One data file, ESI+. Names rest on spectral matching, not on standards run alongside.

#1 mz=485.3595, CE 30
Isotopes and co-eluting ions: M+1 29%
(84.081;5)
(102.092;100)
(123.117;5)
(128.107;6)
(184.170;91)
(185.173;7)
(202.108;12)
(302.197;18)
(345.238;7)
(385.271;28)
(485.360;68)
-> Likely formula C26H48N2O6 ([M+H]+, ion C26H49N2O6+). Class: Piperidines. RT = 68 s.
Possible structures for C26H48N2O6 [M+H]+ (probability): CC1(C)CC(OC(=O)CCC(=O)OC2CC(C)(C)N(CCO)C(C)(C)C2)CC(C)(C)N1CCO 0.49; CCON1C(C)(C)CC(OC(=O)CCC(=O)OC2CC(C)(C)N(OCC)C(C)(C)C2)CC1(C)C 0.05; other 0.46
Peak formulas, by exact mass: 84.081 = C5H10N+; 102.092 = C5H12NO+; 123.117 = C9H15+; 128.107 = C7H14NO+; 184.170 = C11H22NO+; 202.108 = C9H16NO4+; 302.197 = C15H28NO5+; 385.271 = C20H37N2O5+; 485.360 = C26H49N2O6+ precursor

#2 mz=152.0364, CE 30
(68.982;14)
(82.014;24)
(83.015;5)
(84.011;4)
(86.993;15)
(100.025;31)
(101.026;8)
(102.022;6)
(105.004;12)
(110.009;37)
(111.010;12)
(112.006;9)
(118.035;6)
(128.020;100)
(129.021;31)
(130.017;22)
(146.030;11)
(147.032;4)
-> Unassigned. RT = 43 s

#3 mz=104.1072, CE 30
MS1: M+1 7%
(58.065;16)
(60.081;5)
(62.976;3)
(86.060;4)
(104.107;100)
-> Composition C5H14NO+; not identified further. RT = 56 s.
Peak formulas, by exact mass: 58.065 = C3H8N+ (loss of C2H6O); 60.081 = C3H10N+ (loss of C2H4O); 104.107 = C5H14NO+ precursor

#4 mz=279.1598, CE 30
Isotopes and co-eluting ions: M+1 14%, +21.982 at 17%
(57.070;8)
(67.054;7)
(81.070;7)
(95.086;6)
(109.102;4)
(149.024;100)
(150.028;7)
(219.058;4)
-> Formula C16H22O4, ion [M+H]+. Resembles Dibutyl phthalate (CCCCOC(=O)c1ccccc1C(=O)OCCCC) but not peak for peak; possibly an isomer. Could also be Diisobutyl phthalate (CC(C)COC(=O)c1ccccc1C(=O)OCC(C)C). (Benzene and substituted derivatives). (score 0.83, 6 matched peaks). RT = 55 s.
Peak formulas, by exact mass: 57.070 = C4H9+; 67.054 = C5H7+; 81.070 = C6H9+; 95.086 = C7H11+; 109.102 = C8H13+; 149.024 = C8H5O3+

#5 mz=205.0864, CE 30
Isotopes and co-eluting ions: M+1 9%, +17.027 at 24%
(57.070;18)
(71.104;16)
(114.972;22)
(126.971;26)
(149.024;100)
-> Composition C12H13O3+; not identified further. RT = 55 s.
Possible structures for C12H14O4 [M+H-H2O]+ (probability): Diethyl phthalate, CCOC(=O)c1ccccc1C(=O)OCC 0.30; Monobutyl phthalate, CCCCOC(=O)c1ccccc1C(=O)O 0.04; other 0.66
Peak formulas, by exact mass: 57.070 = C4H9+; 149.024 = C8H5O3+ (loss of C4H8)

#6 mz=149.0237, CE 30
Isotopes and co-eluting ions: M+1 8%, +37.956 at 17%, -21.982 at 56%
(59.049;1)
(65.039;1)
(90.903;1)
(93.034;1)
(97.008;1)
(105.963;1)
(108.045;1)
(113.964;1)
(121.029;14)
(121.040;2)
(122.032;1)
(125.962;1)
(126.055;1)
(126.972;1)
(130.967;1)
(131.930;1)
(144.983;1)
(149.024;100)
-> Composition C8H5O3+; not identified further. May be an in-source fragment. RT = 60 s.
Peak formulas, by exact mass: 65.039 = C5H5+ (loss of C3O3); 93.034 = C6H5O+ (loss of C2O2); 121.029 = C7H5O2+ (loss of CO); 149.024 = C8H5O3+ precursor

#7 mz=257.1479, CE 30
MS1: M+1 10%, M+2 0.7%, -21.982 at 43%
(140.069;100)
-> Composition C10H22N2NaO4+; not identified further. Another ion of the same compound would help confirm this. RT = 52 s.
Peak formulas, by exact mass: 140.069 = C5H11NNaO2+

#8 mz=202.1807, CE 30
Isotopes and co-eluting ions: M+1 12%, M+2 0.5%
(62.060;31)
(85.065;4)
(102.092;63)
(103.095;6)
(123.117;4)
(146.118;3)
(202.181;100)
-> [M+H]+, C11H23NO2, CC1(C)CC(O)CC(C)(C)N1CCO, 4-Hydroxy-1-(2-hydroxyethyl)-2,2,6,6-tetramethylpiperidine [level 2]. RT = 68 s.
Peak formulas, by exact mass: 62.060 = C2H8NO+; 85.065 = C5H9O+; 102.092 = C5H12NO+; 123.117 = C9H15+ (loss of C2H9NO2); 146.118 = C7H16NO2+ (loss of C4H8); 202.181 = C11H24NO2+ precursor

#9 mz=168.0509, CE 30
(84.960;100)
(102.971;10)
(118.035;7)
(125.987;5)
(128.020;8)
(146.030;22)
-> Not annotated. RT = 42 s

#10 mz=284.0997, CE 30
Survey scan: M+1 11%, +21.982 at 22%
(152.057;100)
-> Likely formula C10H13N5O5 ([M+H]+, ion C10H14N5O5+). Class: Purine nucleosides. RT = 54 s.
Possible structures for C10H13N5O5 [M+H]+ (probability): Guanosine, Nc1nc2c(ncn2C2OC(CO)C(O)C2O)c(=O)[nH]1 0.41; other 0.59
Peak formulas, by exact mass: 152.057 = C5H6N5O+

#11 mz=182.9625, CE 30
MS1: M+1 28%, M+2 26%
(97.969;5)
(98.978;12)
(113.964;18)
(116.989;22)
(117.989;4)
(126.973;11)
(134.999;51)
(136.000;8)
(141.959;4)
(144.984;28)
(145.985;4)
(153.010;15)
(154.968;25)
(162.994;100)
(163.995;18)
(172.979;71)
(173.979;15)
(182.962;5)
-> No annotation. RT = 40 s

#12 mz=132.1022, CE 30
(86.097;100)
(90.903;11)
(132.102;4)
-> Likely formula C6H13NO2 ([M+H]+, ion C6H14NO2+). Class: Carboxylic acids and derivatives. RT = 57 s.
Possible structures for C6H13NO2 [M+H]+ (probability): 2-(propylamino)propanoic acid, CCCNC(C)C(=O)O 0.05; Leucine, CC(C)CC(N)C(=O)O 0.05; other 0.90
Peak formulas, by exact mass: 86.097 = C5H12N+ (loss of CH2O2); 132.102 = C6H14NO2+ precursor

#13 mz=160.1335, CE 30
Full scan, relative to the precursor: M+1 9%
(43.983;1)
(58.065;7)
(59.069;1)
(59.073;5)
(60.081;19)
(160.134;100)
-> Composition C8H18NO2+; not identified further. RT = 53 s.
Peak formulas, by exact mass: 58.065 = C3H8N+; 60.081 = C3H10N+; 160.134 = C8H18NO2+ precursor

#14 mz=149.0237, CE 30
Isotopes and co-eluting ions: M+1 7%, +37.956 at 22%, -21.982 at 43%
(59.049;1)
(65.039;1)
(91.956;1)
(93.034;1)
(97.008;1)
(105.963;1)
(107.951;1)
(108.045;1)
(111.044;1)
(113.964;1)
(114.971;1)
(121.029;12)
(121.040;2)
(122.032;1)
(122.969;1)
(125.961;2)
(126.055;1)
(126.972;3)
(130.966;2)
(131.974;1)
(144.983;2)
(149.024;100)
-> Composition C8H5O3+; not identified further. May be an in-source fragment. RT = 64 s.
Peak formulas, by exact mass: 65.039 = C5H5+ (loss of C3O3); 93.034 = C6H5O+ (loss of C2O2); 121.029 = C7H5O2+ (loss of CO); 149.024 = C8H5O3+ precursor

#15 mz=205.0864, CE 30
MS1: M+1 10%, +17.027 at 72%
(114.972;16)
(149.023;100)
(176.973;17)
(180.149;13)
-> Composition C12H13O3+; not identified further. RT = 71 s.
Peak formulas, by exact mass: 149.023 = C8H5O3+ (loss of C4H8)

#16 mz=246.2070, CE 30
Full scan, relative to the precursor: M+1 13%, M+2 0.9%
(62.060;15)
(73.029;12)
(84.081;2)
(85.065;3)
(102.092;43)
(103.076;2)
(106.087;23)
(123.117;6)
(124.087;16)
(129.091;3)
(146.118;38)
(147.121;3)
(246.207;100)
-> Composition C13H28NO3+; not identified further. RT = 68 s.
Peak formulas, by exact mass: 62.060 = C2H8NO+; 73.029 = C3H5O2+; 84.081 = C5H10N+; 85.065 = C5H9O+; 102.092 = C5H12NO+; 103.076 = C5H11O2+; 106.087 = C4H12NO2+; 123.117 = C9H15+; 129.091 = C7H13O2+; 146.118 = C7H16NO2+; 246.207 = C13H28NO3+ precursor

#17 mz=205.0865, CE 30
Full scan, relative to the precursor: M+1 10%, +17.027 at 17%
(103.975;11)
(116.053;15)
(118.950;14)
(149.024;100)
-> Composition C12H13O3+; not identified further. RT = 60 s.
Peak formulas, by exact mass: 149.024 = C8H5O3+ (loss of C4H8)

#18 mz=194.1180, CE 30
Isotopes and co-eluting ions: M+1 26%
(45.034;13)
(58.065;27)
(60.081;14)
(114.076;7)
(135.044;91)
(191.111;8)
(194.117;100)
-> Composition C11H16NO2+; not identified further. RT = 55 s.
Possible structures for C11H16NO2 [M]+ (probability): C[N+](C)(C)Cc1ccccc1C(=O)O (in silico) 0.13; (4-carboxyphenyl)methyl-trimethylazanium, C[N+](C)(C)Cc1ccc(C(=O)O)cc1 0.04; C[N+](C)(C)CC(=O)c1ccc(O)cc1 (in silico) 0.04; other 0.79
Peak formulas, by exact mass: 45.034 = C2H5O+; 58.065 = C3H8N+; 60.081 = C3H10N+; 135.044 = C8H7O2+ (loss of C3H9N); 194.117 = C11H16NO2+ precursor

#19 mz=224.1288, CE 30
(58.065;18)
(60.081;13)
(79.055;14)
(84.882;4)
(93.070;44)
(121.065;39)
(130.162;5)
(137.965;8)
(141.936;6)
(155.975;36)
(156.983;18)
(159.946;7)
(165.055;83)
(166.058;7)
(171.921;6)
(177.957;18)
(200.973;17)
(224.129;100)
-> Composition C12H18NO3+; not identified further. RT = 64 s.
Peak formulas, by exact mass: 58.065 = C3H8N+; 60.081 = C3H10N+; 79.055 = C6H7+; 93.070 = C7H9+; 121.065 = C8H9O+; 165.055 = C9H9O3+ (loss of C3H9N); 224.129 = C12H18NO3+ precursor

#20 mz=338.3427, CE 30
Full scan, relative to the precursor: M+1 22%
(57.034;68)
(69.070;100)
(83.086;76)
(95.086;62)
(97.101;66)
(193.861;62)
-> Composition C22H44NO+; not identified further. RT = 57 s.
Peak formulas, by exact mass: 57.034 = C3H5O+; 69.070 = C5H9+; 83.086 = C6H11+; 95.086 = C7H11+; 97.101 = C7H13+

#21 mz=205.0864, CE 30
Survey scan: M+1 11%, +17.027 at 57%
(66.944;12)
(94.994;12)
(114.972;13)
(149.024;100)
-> Composition C12H13O3+; not identified further. RT = 64 s.
Possible structures for C12H14O4 [M+H-H2O]+ (probability): Monobutyl phthalate, CCCCOC(=O)c1ccccc1C(=O)O 0.11; other 0.89
Peak formulas, by exact mass: 149.024 = C8H5O3+ (loss of C4H8)

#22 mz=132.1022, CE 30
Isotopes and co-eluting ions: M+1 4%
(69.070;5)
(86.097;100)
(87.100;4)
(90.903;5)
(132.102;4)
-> Likely formula C6H13NO2 ([M+H]+, ion C6H14NO2+). RT = 53 s.
Peak formulas, by exact mass: 69.070 = C5H9+ (loss of CH5NO2); 86.097 = C5H12N+ (loss of CH2O2); 132.102 = C6H14NO2+ precursor

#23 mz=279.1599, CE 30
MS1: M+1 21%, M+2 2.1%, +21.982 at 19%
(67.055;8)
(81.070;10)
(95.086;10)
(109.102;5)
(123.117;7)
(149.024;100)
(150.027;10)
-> Level 2: Dibutyl phthalate | C16H22O4 | [M+H]+ | CCCCOC(=O)c1ccccc1C(=O)OCCCC A positional isomer or stereoisomer could give the same spectrum. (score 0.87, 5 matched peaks). RT = 67 s.
Peak formulas, by exact mass: 67.055 = C5H7+; 81.070 = C6H9+; 95.086 = C7H11+; 109.102 = C8H13+; 123.117 = C9H15+; 149.024 = C8H5O3+

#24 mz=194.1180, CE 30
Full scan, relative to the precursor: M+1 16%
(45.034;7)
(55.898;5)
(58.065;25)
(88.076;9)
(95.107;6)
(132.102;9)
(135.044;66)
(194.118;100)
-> Composition C11H16NO2+; not identified further. RT = 51 s.
Possible structures for C11H15NO2 [M+H]+ (probability): 1,3-Benzodioxolylbutanamine, CCC(N)Cc1ccc2c(c1)OCO2 0.12; other 0.88
Peak formulas, by exact mass: 45.034 = C2H5O+; 58.065 = C3H8N+; 88.076 = C4H10NO+; 135.044 = C8H7O2+ (loss of C3H9N); 194.118 = C11H16NO2+ precursor

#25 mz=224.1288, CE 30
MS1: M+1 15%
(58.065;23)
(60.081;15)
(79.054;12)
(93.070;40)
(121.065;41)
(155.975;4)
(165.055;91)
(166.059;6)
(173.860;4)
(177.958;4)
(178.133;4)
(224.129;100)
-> Composition C12H18NO3+; not identified further. RT = 51 s.
Peak formulas, by exact mass: 58.065 = C3H8N+; 60.081 = C3H10N+; 79.054 = C6H7+; 93.070 = C7H9+; 121.065 = C8H9O+; 165.055 = C9H9O3+ (loss of C3H9N); 224.129 = C12H18NO3+ precursor

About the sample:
Instrument: Thermo Orbitrap Exploris 120
Run details: method: positive ion mode; material: sterilized milk culture; group: thermophile; treatment: thermophilic isolate inoculated, 55 C for 48 hours; strain: isolate DR1; chromatography: Reversed phase; ACQUITY UPLC HSS T3 (150 x 2.1mm,1.8um)
Study: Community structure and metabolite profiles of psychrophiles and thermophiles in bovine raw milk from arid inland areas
